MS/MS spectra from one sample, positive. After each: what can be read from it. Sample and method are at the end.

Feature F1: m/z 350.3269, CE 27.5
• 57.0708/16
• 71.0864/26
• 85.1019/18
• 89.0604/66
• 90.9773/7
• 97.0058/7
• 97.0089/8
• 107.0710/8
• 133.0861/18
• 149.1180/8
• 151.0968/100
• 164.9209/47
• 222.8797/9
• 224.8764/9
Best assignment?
Likely formula C19H40O4 ([M+NH4]+, ion C19H44NO4+). Observed at 200 s.
Assigned peaks: 57.0708: C4H9+ | 71.0864: C5H11+ | 85.1019: C6H13+ | 107.0710: C4H11O3+ | 149.1180: C7H17O3+ | 151.0968: C6H15O4+
Chance of each structure for C19H40O4 [M+NH4]+: 2-[2-(2-tridecoxyethoxy)ethoxy]ethanol, CCCCCCCCCCCCCOCCOCCOCCO (49%) | 2-[2-(2-tridecan-2-yloxyethoxy)ethoxy]ethanol, CCCCCCCCCCCC(C)OCCOCCOCCO (5%) | not listed (46%)

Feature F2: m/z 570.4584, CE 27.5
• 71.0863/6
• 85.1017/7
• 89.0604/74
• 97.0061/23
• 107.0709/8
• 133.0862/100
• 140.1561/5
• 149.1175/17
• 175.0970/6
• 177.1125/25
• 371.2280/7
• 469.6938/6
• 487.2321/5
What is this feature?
Likely formula C29H60O9 ([M+NH4]+, ion C29H64NO9+). Observed at 211 s.
Assigned peaks: 71.0863: C5H11+ | 85.1017: C6H13+ | 89.0604: C4H9O2+ | 107.0709: C4H11O3+ | 133.0862: C6H13O3+ | 149.1175: C7H17O3+ | 175.0970: C8H15O4+ | 177.1125: C8H17O4+ | 371.2280: C16H35O9+
Chance of each structure for C29H60O9 [M+NH4]+: CCCCCCCCCCCCCOCCOCCOCCOCCOCCOCCOCCOCCO (18%) | CCCCCCCCCCCC(C)OCCOCCOCCOCCOCCOCCOCCOCCO (10%) | CCCCCCCCCCOCCOCCOCCOCCOCCOCCOCCOCCOC(C)C (5%) | CC(C)CCCCCCCCCCOCCOCCOCCOCCOCCOCCOCCOCCO (3%) | not listed (64%)

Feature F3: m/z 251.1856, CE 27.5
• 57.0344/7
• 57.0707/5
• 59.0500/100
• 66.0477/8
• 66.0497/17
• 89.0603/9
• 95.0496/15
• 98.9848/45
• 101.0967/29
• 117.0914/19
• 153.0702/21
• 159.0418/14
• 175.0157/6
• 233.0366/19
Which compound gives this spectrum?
Likely formula C12H26O5 ([M+H]+, ion C12H27O5+). Observed at 173 s.
Assigned peaks: 57.0344: C3H5O+ | 57.0707: C4H9+ | 59.0500: C3H7O+ | 89.0603: C4H9O2+ | 95.0496: C6H7O+ | 101.0967: C6H13O+ | 117.0914: C6H13O2+
Chance of each structure for C12H26O5 [M+H]+: Tetrapropylene glycol, CC(O)COC(C)COC(C)COC(C)CO (31%) | 1-[2-[2-(2-hydroxypropoxy)propoxy]propoxy]propan-2-ol, CC(O)COCC(C)OCC(C)OCC(C)O (6%) | 3-[3-[3-(3-hydroxypropoxy)propoxy]propoxy]propan-1-ol, OCCCOCCCOCCCOCCCO (5%) | CC(O)COC(C)COCC(C)OCC(C)O (3%) | not listed (55%)

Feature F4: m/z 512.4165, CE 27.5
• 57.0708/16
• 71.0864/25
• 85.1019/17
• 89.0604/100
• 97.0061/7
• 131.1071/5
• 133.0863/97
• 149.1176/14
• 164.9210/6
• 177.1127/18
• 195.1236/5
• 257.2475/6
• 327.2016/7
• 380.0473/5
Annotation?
Likely formula C26H54O8 ([M+NH4]+, ion C26H58NO8+). Class: Organooxygen compounds. Observed at 171 s.
Assigned peaks: 57.0708: C4H9+ | 71.0864: C5H11+ | 85.1019: C6H13+ | 89.0604: C4H9O2+ | 131.1071: C7H15O2+ | 133.0863: C6H13O3+ | 149.1176: C7H17O3+ | 177.1127: C8H17O4+ | 195.1236: C8H19O5+ | 257.2475: C16H33O2+ | 327.2016: C14H31O8+
Chance of each structure for C26H54O8 [M+NH4]+: Dodecylheptaglycol, CCCCCCCCCCCCOCCOCCOCCOCCOCCOCCOCCO (32%) | CCCCCCCCCCC(C)OCCOCCOCCOCCOCCOCCOCCO (in silico) (4%) | not listed (64%)

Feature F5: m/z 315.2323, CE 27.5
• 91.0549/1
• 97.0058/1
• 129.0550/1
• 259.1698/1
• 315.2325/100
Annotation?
The ion is C21H31O2+. Observed at 208 s.
Assigned peaks: 91.0549: C7H7+ | 259.1698: C17H23O2+ | 315.2325: precursor
Chance of each structure for C21H30O2 [M+H]+: delta9-Tetrahydrocannabinol, CCCCCc1cc(O)c2c(c1)OC(C)(C)C1CCC(C)=CC21 (30%) | not listed (70%)

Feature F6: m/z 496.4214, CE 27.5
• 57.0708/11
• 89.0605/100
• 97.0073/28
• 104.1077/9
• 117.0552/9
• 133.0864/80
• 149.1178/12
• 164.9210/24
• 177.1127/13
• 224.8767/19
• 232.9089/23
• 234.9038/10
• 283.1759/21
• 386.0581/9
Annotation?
Likely formula C26H54O7 ([M+NH4]+, ion C26H58NO7+). Observed at 179 s.
Assigned peaks: 57.0708: C4H9+ | 117.0552: C5H9O3+ | 149.1178: C7H17O3+ | 283.1759: C12H27O7+
Chance of each structure for C26H54O7 [M+NH4]+: 3,6,9,12,15,18-Hexaoxadotriacontan-1-ol, CCCCCCCCCCCCCCOCCOCCOCCOCCOCCOCCO (30%) | CCCCCCCCCCCCC(C)OCCOCCOCCOCCOCCOCCO (in silico) (5%) | not listed (65%)

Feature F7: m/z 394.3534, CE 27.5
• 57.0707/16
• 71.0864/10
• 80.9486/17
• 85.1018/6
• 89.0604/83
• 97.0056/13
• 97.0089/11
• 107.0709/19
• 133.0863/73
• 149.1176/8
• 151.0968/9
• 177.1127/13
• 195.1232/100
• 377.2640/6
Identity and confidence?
Likely formula C21H44O5 ([M+NH4]+, ion C21H48NO5+). Class: Organooxygen compounds. Observed at 213 s.
Assigned peaks: 57.0707: C4H9+ | 71.0864: C5H11+ | 85.1018: C6H13+ | 107.0709: C4H11O3+ | 149.1176: C7H17O3+ | 151.0968: C6H15O4+ | 195.1232: C8H19O5+
Chance of each structure for C21H44O5 [M+NH4]+: 2-[2-[2-(2-tridecoxyethoxy)ethoxy]ethoxy]ethanol, CCCCCCCCCCCCCOCCOCCOCCOCCO (13%) | 2-[2-[2-(2-tridecan-7-yloxyethoxy)ethoxy]ethoxy]ethanol, CCCCCCC(CCCCCC)OCCOCCOCCOCCO (6%) | CCCCCCCCCCCC(C)OCCOCCOCCOCCO (in silico) (4%) | not listed (77%)

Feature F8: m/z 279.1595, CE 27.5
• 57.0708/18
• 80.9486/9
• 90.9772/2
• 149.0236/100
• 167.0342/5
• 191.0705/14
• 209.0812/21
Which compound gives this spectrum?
Likely formula C16H22O4 ([M+H]+, ion C16H23O4+). Observed at 215 s.
Assigned peaks: 57.0708: C4H9+ | 149.0236: C8H5O3+ | 167.0342: C8H7O4+ | 191.0705: C11H11O3+ | 209.0812: C11H13O4+
Chance of each structure for C16H22O4 [M+H]+: 2-O-pentan-2-yl 1-O-propyl benzene-1,2-dicarboxylate, CCCOC(=O)c1ccccc1C(=O)OC(C)CCC (6%) | Dibutyl phthalate, CCCCOC(=O)c1ccccc1C(=O)OCCCC (4%) | Diisobutyl phthalate, CC(C)COC(=O)c1ccccc1C(=O)OCC(C)C (3%) | not listed (87%)

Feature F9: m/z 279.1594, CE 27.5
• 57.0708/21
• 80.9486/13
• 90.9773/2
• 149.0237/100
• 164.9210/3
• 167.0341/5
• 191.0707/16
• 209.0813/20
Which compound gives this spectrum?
Likely formula C16H22O4 ([M+H]+, ion C16H23O4+). Class: Benzene and substituted derivatives. Observed at 172 s.
Assigned peaks: 57.0708: C4H9+ | 149.0237: C8H5O3+ | 167.0341: C8H7O4+ | 191.0707: C11H11O3+ | 209.0813: C11H13O4+
Chance of each structure for C16H22O4 [M+H]+: 2-O-pentan-2-yl 1-O-propyl benzene-1,2-dicarboxylate, CCCOC(=O)c1ccccc1C(=O)OC(C)CCC (6%) | Dibutyl phthalate, CCCCOC(=O)c1ccccc1C(=O)OCCCC (4%) | Diisobutyl phthalate, CC(C)COC(=O)c1ccccc1C(=O)OCC(C)C (3%) | not listed (87%)

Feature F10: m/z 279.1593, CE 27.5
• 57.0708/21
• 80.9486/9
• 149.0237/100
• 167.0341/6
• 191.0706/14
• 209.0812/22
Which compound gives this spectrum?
Likely formula C16H22O4 ([M+H]+, ion C16H23O4+). Class: Benzene and substituted derivatives. Observed at 226 s.
Assigned peaks: 57.0708: C4H9+ | 149.0237: C8H5O3+ | 167.0341: C8H7O4+ | 191.0706: C11H11O3+ | 209.0812: C11H13O4+
Chance of each structure for C16H22O4 [M+H]+: 2-O-pentan-2-yl 1-O-propyl benzene-1,2-dicarboxylate, CCCOC(=O)c1ccccc1C(=O)OC(C)CCC (6%) | Dibutyl phthalate, CCCCOC(=O)c1ccccc1C(=O)OCCCC (4%) | Diisobutyl phthalate, CC(C)COC(=O)c1ccccc1C(=O)OCC(C)C (3%) | not listed (87%)

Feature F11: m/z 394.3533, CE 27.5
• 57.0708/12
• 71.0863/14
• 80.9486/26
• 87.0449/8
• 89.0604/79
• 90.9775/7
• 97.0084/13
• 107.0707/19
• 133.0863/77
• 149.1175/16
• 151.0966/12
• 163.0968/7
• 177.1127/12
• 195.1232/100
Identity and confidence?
Likely formula C21H44O5 ([M+NH4]+, ion C21H48NO5+). Class: Organooxygen compounds. Observed at 181 s.
Assigned peaks: 57.0708: C4H9+ | 71.0863: C5H11+ | 87.0449: C4H7O2+ | 107.0707: C4H11O3+ | 149.1175: C7H17O3+ | 151.0966: C6H15O4+ | 163.0968: C7H15O4+ | 195.1232: C8H19O5+
Chance of each structure for C21H44O5 [M+NH4]+: 2-[2-[2-(2-tridecoxyethoxy)ethoxy]ethoxy]ethanol, CCCCCCCCCCCCCOCCOCCOCCOCCO (30%) | 2-[2-[2-[2-(11-methyldodecoxy)ethoxy]ethoxy]ethoxy]ethanol, CC(C)CCCCCCCCCCOCCOCCOCCOCCO (5%) | not listed (65%)

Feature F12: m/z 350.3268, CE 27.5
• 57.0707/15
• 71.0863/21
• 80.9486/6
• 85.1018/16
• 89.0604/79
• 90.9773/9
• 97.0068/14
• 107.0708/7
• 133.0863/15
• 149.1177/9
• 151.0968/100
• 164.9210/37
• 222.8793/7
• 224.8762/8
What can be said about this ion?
Likely formula C19H40O4 ([M+NH4]+, ion C19H44NO4+). Observed at 211 s.
Assigned peaks: 57.0707: C4H9+ | 71.0863: C5H11+ | 85.1018: C6H13+ | 107.0708: C4H11O3+ | 149.1177: C7H17O3+ | 151.0968: C6H15O4+
Chance of each structure for C19H40O4 [M+NH4]+: 2-[2-(2-tridecoxyethoxy)ethoxy]ethanol, CCCCCCCCCCCCCOCCOCCOCCO (49%) | 2-[2-(2-tridecan-2-yloxyethoxy)ethoxy]ethanol, CCCCCCCCCCCC(C)OCCOCCOCCO (5%) | not listed (46%)

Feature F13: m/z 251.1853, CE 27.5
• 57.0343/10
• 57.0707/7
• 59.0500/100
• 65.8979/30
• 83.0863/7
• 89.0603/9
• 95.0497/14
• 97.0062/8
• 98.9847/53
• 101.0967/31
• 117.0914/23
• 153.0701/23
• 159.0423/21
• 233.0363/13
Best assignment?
Likely formula C12H26O5 ([M+H]+, ion C12H27O5+). Observed at 238 s.
Assigned peaks: 57.0343: C3H5O+ | 57.0707: C4H9+ | 59.0500: C3H7O+ | 83.0863: C6H11+ | 89.0603: C4H9O2+ | 95.0497: C6H7O+ | 101.0967: C6H13O+ | 117.0914: C6H13O2+
Chance of each structure for C12H26O5 [M+H]+: Tetrapropylene glycol, CC(O)COC(C)COC(C)COC(C)CO (31%) | 1-[2-[2-(2-hydroxypropoxy)propoxy]propoxy]propan-2-ol, CC(O)COCC(C)OCC(C)OCC(C)O (6%) | 3-[3-[3-(3-hydroxypropoxy)propoxy]propoxy]propan-1-ol, OCCCOCCCOCCCOCCCO (5%) | CC(O)COC(C)COCC(C)OCC(C)O (3%) | not listed (55%)

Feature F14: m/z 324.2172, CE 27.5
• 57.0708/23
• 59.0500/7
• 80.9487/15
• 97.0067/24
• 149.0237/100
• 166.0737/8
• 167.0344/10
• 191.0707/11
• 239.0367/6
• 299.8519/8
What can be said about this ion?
Likely formula C18H26O4 ([M+NH4]+, ion C18H30NO4+). Observed at 175 s.
Assigned peaks: 57.0708: C4H9+ | 59.0500: C3H7O+ | 149.0237: C8H5O3+ | 167.0344: C8H7O4+

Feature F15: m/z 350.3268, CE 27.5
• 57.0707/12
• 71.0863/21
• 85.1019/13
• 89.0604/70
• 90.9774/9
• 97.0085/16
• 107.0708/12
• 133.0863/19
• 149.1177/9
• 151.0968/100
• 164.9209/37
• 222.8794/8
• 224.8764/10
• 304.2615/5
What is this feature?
Likely formula C19H40O4 ([M+NH4]+, ion C19H44NO4+). Class: Organooxygen compounds. Observed at 232 s.
Assigned peaks: 57.0707: C4H9+ | 71.0863: C5H11+ | 85.1019: C6H13+ | 107.0708: C4H11O3+ | 149.1177: C7H17O3+ | 151.0968: C6H15O4+
Chance of each structure for C19H40O4 [M+NH4]+: 2-[2-(2-tridecoxyethoxy)ethoxy]ethanol, CCCCCCCCCCCCCOCCOCCOCCO (49%) | 2-[2-(2-tridecan-2-yloxyethoxy)ethoxy]ethanol, CCCCCCCCCCCC(C)OCCOCCOCCO (5%) | not listed (46%)

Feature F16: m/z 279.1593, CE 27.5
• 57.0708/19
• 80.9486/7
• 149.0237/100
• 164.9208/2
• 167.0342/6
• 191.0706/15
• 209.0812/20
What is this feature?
Likely formula C16H22O4 ([M+H]+, ion C16H23O4+). Observed at 237 s.
Assigned peaks: 57.0708: C4H9+ | 149.0237: C8H5O3+ | 167.0342: C8H7O4+ | 191.0706: C11H11O3+ | 209.0812: C11H13O4+
Chance of each structure for C16H22O4 [M+H]+: 2-O-pentan-2-yl 1-O-propyl benzene-1,2-dicarboxylate, CCCOC(=O)c1ccccc1C(=O)OC(C)CCC (6%) | Dibutyl phthalate, CCCCOC(=O)c1ccccc1C(=O)OCCCC (4%) | Diisobutyl phthalate, CC(C)COC(=O)c1ccccc1C(=O)OCC(C)C (3%) | not listed (87%)

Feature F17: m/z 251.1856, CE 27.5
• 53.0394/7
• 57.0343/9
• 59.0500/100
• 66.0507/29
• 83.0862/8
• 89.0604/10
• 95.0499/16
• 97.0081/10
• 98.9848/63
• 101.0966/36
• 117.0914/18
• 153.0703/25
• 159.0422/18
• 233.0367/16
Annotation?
Likely formula C12H26O5 ([M+H]+, ion C12H27O5+). Observed at 216 s.
Assigned peaks: 53.0394: C4H5+ | 57.0343: C3H5O+ | 59.0500: C3H7O+ | 83.0862: C6H11+ | 89.0604: C4H9O2+ | 95.0499: C6H7O+ | 101.0966: C6H13O+ | 117.0914: C6H13O2+
Chance of each structure for C12H26O5 [M+H]+: Tetrapropylene glycol, CC(O)COC(C)COC(C)COC(C)CO (31%) | 1-[2-[2-(2-hydroxypropoxy)propoxy]propoxy]propan-2-ol, CC(O)COCC(C)OCC(C)OCC(C)O (6%) | 3-[3-[3-(3-hydroxypropoxy)propoxy]propoxy]propan-1-ol, OCCCOCCCOCCCOCCCO (5%) | CC(O)COC(C)COCC(C)OCC(C)O (3%) | not listed (55%)

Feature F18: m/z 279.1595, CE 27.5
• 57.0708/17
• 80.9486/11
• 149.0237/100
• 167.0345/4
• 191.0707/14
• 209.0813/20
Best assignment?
Likely formula C16H22O4 ([M+H]+, ion C16H23O4+). Class: Benzene and substituted derivatives. Observed at 183 s.
Assigned peaks: 57.0708: C4H9+ | 149.0237: C8H5O3+ | 167.0345: C8H7O4+ | 191.0707: C11H11O3+ | 209.0813: C11H13O4+
Chance of each structure for C16H22O4 [M+H]+: 2-O-pentan-2-yl 1-O-propyl benzene-1,2-dicarboxylate, CCCOC(=O)c1ccccc1C(=O)OC(C)CCC (6%) | Dibutyl phthalate, CCCCOC(=O)c1ccccc1C(=O)OCCCC (4%) | Diisobutyl phthalate, CC(C)COC(=O)c1ccccc1C(=O)OCC(C)C (3%) | not listed (87%)

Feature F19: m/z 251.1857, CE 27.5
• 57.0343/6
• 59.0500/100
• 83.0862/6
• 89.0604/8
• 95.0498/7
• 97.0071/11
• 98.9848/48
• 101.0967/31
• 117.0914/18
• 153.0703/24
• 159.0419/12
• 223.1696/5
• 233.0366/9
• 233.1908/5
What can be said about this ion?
Likely formula C12H26O5 ([M+H]+, ion C12H27O5+). Class: Organooxygen compounds. Observed at 227 s.
Assigned peaks: 57.0343: C3H5O+ | 59.0500: C3H7O+ | 83.0862: C6H11+ | 89.0604: C4H9O2+ | 95.0498: C6H7O+ | 101.0967: C6H13O+ | 117.0914: C6H13O2+
Chance of each structure for C12H26O5 [M+H]+: Tetrapropylene glycol, CC(O)COC(C)COC(C)COC(C)CO (31%) | 1-[2-[2-(2-hydroxypropoxy)propoxy]propoxy]propan-2-ol, CC(O)COCC(C)OCC(C)OCC(C)O (6%) | 3-[3-[3-(3-hydroxypropoxy)propoxy]propoxy]propan-1-ol, OCCCOCCCOCCCOCCCO (5%) | CC(O)COC(C)COCC(C)OCC(C)O (3%) | not listed (55%)

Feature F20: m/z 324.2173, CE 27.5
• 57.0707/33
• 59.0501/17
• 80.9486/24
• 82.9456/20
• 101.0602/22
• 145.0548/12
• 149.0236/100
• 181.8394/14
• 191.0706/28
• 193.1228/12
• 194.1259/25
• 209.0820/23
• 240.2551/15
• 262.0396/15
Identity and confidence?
The ion is C18H30NO4+. Class: Benzene and substituted derivatives. Observed at 186 s.
Assigned peaks: 57.0707: C4H9+ | 59.0501: C3H7O+ | 101.0602: C5H9O2+ | 149.0236: C8H5O3+ | 193.1228: C12H17O2+ | 209.0820: C11H13O4+

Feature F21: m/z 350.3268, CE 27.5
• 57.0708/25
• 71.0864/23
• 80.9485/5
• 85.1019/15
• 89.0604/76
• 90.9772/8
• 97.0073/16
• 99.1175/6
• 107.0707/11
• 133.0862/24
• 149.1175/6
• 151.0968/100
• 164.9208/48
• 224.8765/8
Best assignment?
Likely formula C19H40O4 ([M+NH4]+, ion C19H44NO4+). Class: Organooxygen compounds. Observed at 189 s.
Assigned peaks: 57.0708: C4H9+ | 71.0864: C5H11+ | 85.1019: C6H13+ | 99.1175: C7H15+ | 107.0707: C4H11O3+ | 149.1175: C7H17O3+ | 151.0968: C6H15O4+
Chance of each structure for C19H40O4 [M+NH4]+: 2-[2-(2-tridecoxyethoxy)ethoxy]ethanol, CCCCCCCCCCCCCOCCOCCOCCO (49%) | 2-[2-(2-tridecan-2-yloxyethoxy)ethoxy]ethanol, CCCCCCCCCCCC(C)OCCOCCOCCO (5%) | not listed (46%)

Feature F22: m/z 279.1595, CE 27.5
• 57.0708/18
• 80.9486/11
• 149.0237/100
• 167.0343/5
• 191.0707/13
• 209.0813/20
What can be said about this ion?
Likely formula C16H22O4 ([M+H]+, ion C16H23O4+). Observed at 194 s.
Assigned peaks: 57.0708: C4H9+ | 149.0237: C8H5O3+ | 167.0343: C8H7O4+ | 191.0707: C11H11O3+ | 209.0813: C11H13O4+
Chance of each structure for C16H22O4 [M+H]+: 2-O-pentan-2-yl 1-O-propyl benzene-1,2-dicarboxylate, CCCOC(=O)c1ccccc1C(=O)OC(C)CCC (6%) | Dibutyl phthalate, CCCCOC(=O)c1ccccc1C(=O)OCCCC (4%) | Diisobutyl phthalate, CC(C)COC(=O)c1ccccc1C(=O)OCC(C)C (3%) | not listed (87%)

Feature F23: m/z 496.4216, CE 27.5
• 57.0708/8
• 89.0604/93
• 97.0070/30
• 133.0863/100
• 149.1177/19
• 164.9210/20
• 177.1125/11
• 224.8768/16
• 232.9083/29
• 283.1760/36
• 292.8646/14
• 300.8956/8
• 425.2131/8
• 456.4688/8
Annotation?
Likely formula C26H54O7 ([M+NH4]+, ion C26H58NO7+). Observed at 211 s.
Assigned peaks: 57.0708: C4H9+ | 149.1177: C7H17O3+ | 283.1760: C12H27O7+
Chance of each structure for C26H54O7 [M+NH4]+: 3,6,9,12,15,18-Hexaoxadotriacontan-1-ol, CCCCCCCCCCCCCCOCCOCCOCCOCCOCCOCCO (30%) | CCCCCCCCCCCCC(C)OCCOCCOCCOCCOCCOCCO (in silico) (5%) | not listed (65%)

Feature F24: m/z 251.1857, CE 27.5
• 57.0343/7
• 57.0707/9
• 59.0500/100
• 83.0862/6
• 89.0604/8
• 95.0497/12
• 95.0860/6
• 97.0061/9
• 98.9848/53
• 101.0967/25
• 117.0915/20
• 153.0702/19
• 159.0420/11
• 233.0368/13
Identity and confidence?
Likely formula C12H26O5 ([M+H]+, ion C12H27O5+). Class: Organooxygen compounds. Observed at 184 s.
Assigned peaks: 57.0343: C3H5O+ | 57.0707: C4H9+ | 59.0500: C3H7O+ | 83.0862: C6H11+ | 89.0604: C4H9O2+ | 95.0497: C6H7O+ | 95.0860: C7H11+ | 101.0967: C6H13O+ | 117.0915: C6H13O2+
Chance of each structure for C12H26O5 [M+H]+: Tetrapropylene glycol, CC(O)COC(C)COC(C)COC(C)CO (31%) | 1-[2-[2-(2-hydroxypropoxy)propoxy]propoxy]propan-2-ol, CC(O)COCC(C)OCC(C)OCC(C)O (6%) | 3-[3-[3-(3-hydroxypropoxy)propoxy]propoxy]propan-1-ol, OCCCOCCCOCCCOCCCO (5%) | CC(O)COC(C)COCC(C)OCC(C)O (3%) | not listed (55%)

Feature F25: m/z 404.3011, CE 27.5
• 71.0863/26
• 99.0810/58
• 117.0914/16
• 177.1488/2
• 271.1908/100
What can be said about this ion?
The ion is C21H42NO6+. Observed at 235 s.
Assigned peaks: 71.0863: C5H11+ | 99.0810: C6H11O+ | 117.0914: C6H13O2+ | 271.1908: C15H27O4+

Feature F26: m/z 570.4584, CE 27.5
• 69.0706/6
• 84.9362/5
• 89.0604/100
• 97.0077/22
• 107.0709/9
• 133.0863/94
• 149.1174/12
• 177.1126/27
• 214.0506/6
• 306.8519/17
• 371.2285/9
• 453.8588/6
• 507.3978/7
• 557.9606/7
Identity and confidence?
Likely formula C29H60O9 ([M+NH4]+, ion C29H64NO9+). Class: Organooxygen compounds. Observed at 233 s.
Assigned peaks: 69.0706: C5H9+ | 89.0604: C4H9O2+ | 107.0709: C4H11O3+ | 133.0863: C6H13O3+ | 149.1174: C7H17O3+ | 177.1126: C8H17O4+ | 371.2285: C16H35O9+
Chance of each structure for C29H60O9 [M+NH4]+: CCCCCCCCCCCCCOCCOCCOCCOCCOCCOCCOCCOCCO (18%) | CCCCCCCCCCCC(C)OCCOCCOCCOCCOCCOCCOCCOCCO (10%) | CCCCCCCCCCOCCOCCOCCOCCOCCOCCOCCOCCOC(C)C (5%) | CC(C)CCCCCCCCCCOCCOCCOCCOCCOCCOCCOCCOCCO (3%) | not listed (64%)

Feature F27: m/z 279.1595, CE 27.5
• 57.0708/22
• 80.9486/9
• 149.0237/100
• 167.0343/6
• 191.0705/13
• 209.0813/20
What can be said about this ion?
Likely formula C16H22O4 ([M+H]+, ion C16H23O4+). Observed at 205 s.
Assigned peaks: 57.0708: C4H9+ | 149.0237: C8H5O3+ | 167.0343: C8H7O4+ | 191.0705: C11H11O3+ | 209.0813: C11H13O4+
Chance of each structure for C16H22O4 [M+H]+: 2-O-pentan-2-yl 1-O-propyl benzene-1,2-dicarboxylate, CCCOC(=O)c1ccccc1C(=O)OC(C)CCC (6%) | Dibutyl phthalate, CCCCOC(=O)c1ccccc1C(=O)OCCCC (4%) | Diisobutyl phthalate, CC(C)COC(=O)c1ccccc1C(=O)OCC(C)C (3%) | not listed (87%)

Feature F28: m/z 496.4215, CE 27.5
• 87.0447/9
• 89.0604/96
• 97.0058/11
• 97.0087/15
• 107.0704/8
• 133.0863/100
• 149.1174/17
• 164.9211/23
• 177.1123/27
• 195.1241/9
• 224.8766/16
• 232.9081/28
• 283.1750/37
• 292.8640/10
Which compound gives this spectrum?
Likely formula C26H54O7 ([M+NH4]+, ion C26H58NO7+). Observed at 233 s.
Assigned peaks: 87.0447: C4H7O2+ | 107.0704: C4H11O3+ | 149.1174: C7H17O3+ | 195.1241: C8H19O5+ | 283.1750: C12H27O7+
Chance of each structure for C26H54O7 [M+NH4]+: 3,6,9,12,15,18-Hexaoxadotriacontan-1-ol, CCCCCCCCCCCCCCOCCOCCOCCOCCOCCOCCO (30%) | CCCCCCCCCCCCC(C)OCCOCCOCCOCCOCCOCCO (in silico) (5%) | not listed (65%)

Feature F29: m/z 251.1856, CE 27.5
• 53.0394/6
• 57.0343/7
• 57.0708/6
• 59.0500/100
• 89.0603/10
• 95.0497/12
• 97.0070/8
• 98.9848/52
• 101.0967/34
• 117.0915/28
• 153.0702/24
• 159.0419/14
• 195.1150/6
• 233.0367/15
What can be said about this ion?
Likely formula C12H26O5 ([M+H]+, ion C12H27O5+). Observed at 206 s.
Assigned peaks: 53.0394: C4H5+ | 57.0343: C3H5O+ | 57.0708: C4H9+ | 59.0500: C3H7O+ | 89.0603: C4H9O2+ | 95.0497: C6H7O+ | 101.0967: C6H13O+ | 117.0915: C6H13O2+
Chance of each structure for C12H26O5 [M+H]+: Tetrapropylene glycol, CC(O)COC(C)COC(C)COC(C)CO (31%) | 1-[2-[2-(2-hydroxypropoxy)propoxy]propoxy]propan-2-ol, CC(O)COCC(C)OCC(C)OCC(C)O (6%) | 3-[3-[3-(3-hydroxypropoxy)propoxy]propoxy]propan-1-ol, OCCCOCCCOCCCOCCCO (5%) | CC(O)COC(C)COCC(C)OCC(C)O (3%) | not listed (55%)

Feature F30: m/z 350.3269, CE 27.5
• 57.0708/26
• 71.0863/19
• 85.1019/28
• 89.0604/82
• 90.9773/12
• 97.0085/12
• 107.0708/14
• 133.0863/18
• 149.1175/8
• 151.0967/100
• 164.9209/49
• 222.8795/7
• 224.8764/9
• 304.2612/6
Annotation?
Likely formula C19H40O4 ([M+NH4]+, ion C19H44NO4+). Observed at 221 s.
Assigned peaks: 57.0708: C4H9+ | 71.0863: C5H11+ | 85.1019: C6H13+ | 107.0708: C4H11O3+ | 149.1175: C7H17O3+ | 151.0967: C6H15O4+
Chance of each structure for C19H40O4 [M+NH4]+: 2-[2-(2-tridecoxyethoxy)ethoxy]ethanol, CCCCCCCCCCCCCOCCOCCOCCO (49%) | 2-[2-(2-tridecan-2-yloxyethoxy)ethoxy]ethanol, CCCCCCCCCCCC(C)OCCOCCOCCO (5%) | not listed (46%)

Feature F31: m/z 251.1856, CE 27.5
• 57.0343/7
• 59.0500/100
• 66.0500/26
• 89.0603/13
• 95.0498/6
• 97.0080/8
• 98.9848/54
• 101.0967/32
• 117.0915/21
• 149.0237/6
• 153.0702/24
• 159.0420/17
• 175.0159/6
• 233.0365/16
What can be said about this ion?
Likely formula C12H26O5 ([M+H]+, ion C12H27O5+). Observed at 195 s.
Assigned peaks: 57.0343: C3H5O+ | 59.0500: C3H7O+ | 89.0603: C4H9O2+ | 95.0498: C6H7O+ | 101.0967: C6H13O+ | 117.0915: C6H13O2+
Chance of each structure for C12H26O5 [M+H]+: Tetrapropylene glycol, CC(O)COC(C)COC(C)COC(C)CO (31%) | 1-[2-[2-(2-hydroxypropoxy)propoxy]propoxy]propan-2-ol, CC(O)COCC(C)OCC(C)OCC(C)O (6%) | 3-[3-[3-(3-hydroxypropoxy)propoxy]propoxy]propan-1-ol, OCCCOCCCOCCCOCCCO (5%) | CC(O)COC(C)COCC(C)OCC(C)O (3%) | not listed (55%)

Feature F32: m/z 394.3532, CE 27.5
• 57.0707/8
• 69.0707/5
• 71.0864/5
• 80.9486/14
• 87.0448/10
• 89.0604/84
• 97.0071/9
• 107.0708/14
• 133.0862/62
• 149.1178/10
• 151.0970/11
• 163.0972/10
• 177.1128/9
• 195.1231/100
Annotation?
Likely formula C21H44O5 ([M+NH4]+, ion C21H48NO5+). Observed at 234 s.
Assigned peaks: 57.0707: C4H9+ | 69.0707: C5H9+ | 71.0864: C5H11+ | 87.0448: C4H7O2+ | 107.0708: C4H11O3+ | 149.1178: C7H17O3+ | 151.0970: C6H15O4+ | 163.0972: C7H15O4+ | 195.1231: C8H19O5+
Chance of each structure for C21H44O5 [M+NH4]+: 2-[2-[2-(2-tridecoxyethoxy)ethoxy]ethoxy]ethanol, CCCCCCCCCCCCCOCCOCCOCCOCCO (13%) | 2-[2-[2-(2-tridecan-7-yloxyethoxy)ethoxy]ethoxy]ethanol, CCCCCCC(CCCCCC)OCCOCCOCCOCCO (6%) | CCCCCCCCCCCC(C)OCCOCCOCCOCCO (in silico) (4%) | not listed (77%)

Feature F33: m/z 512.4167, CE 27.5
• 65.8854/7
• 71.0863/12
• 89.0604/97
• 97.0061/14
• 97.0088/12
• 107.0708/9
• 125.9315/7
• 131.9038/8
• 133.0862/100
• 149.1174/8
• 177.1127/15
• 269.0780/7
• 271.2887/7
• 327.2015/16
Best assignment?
Likely formula C26H54O8 ([M+NH4]+, ion C26H58NO8+). Observed at 193 s.
Assigned peaks: 71.0863: C5H11+ | 89.0604: C4H9O2+ | 107.0708: C4H11O3+ | 133.0862: C6H13O3+ | 149.1174: C7H17O3+ | 177.1127: C8H17O4+ | 327.2015: C14H31O8+
Chance of each structure for C26H54O8 [M+NH4]+: Dodecylheptaglycol, CCCCCCCCCCCCOCCOCCOCCOCCOCCOCCOCCO (30%) | CCCCCCCCCCC(C)OCCOCCOCCOCCOCCOCCOCCO (in silico) (5%) | not listed (65%)

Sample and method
Sample origin: Homo sapiens
MS platform: Thermo Q Exactive Orbitrap
Preparation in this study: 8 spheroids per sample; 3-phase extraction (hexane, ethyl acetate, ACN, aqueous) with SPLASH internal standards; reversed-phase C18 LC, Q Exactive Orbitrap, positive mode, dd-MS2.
Sample metadata: material: Adipocyte spheroids; strain: TERT-hWA; treatment: adipogenic differentiation cocktail; time: day 0; method: hexane phase; reversed phase C18; positive mode; extract: hexane phase
Study: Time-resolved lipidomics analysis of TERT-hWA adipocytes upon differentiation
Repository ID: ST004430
